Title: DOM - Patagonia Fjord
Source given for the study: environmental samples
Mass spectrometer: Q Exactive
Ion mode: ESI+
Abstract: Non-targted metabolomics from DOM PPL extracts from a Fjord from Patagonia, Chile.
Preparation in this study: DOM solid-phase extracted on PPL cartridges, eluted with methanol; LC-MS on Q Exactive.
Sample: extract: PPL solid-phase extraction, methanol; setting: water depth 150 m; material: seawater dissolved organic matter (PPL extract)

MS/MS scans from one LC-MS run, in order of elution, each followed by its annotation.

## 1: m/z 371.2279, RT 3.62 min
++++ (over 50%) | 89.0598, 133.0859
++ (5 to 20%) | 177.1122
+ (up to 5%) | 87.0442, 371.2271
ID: Composition C16H35O9+; not identified further. Class: Organooxygen compounds.

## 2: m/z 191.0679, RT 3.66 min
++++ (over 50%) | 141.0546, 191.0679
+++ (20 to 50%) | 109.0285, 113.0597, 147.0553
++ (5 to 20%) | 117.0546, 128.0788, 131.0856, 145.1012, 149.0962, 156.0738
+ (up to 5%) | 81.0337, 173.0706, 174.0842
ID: Composition C9H12NaO3+; not identified further. Another ion of the same compound would help confirm this.

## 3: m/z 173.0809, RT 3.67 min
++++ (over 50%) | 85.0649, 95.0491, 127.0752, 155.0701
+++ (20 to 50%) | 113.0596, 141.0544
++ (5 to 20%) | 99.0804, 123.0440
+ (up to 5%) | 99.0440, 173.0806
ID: Composition C8H13O4+; not identified further.

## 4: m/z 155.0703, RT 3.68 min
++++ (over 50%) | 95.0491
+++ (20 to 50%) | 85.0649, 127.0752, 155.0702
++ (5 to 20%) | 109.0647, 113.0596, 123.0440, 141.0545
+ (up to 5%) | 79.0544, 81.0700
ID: Composition C8H11O3+; not identified further.

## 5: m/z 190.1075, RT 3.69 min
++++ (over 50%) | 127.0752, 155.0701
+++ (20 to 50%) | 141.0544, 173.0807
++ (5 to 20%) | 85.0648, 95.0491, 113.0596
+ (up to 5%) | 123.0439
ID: C8H16NO4+; most likely C8H12O4 as [M+NH4]+. No structure assigned.
Possible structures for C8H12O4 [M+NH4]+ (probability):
- 0.13 methyl 5,5-dimethyl-2-oxooxolane-3-carboxylate, COC(=O)C1CC(C)(C)OC1=O
- 0.03 methyl (2R,3R)-2,3-dimethyl-5-oxooxolane-2-carboxylate, COC(=O)C1(C)OC(=O)CC1C
- 0.84 not listed
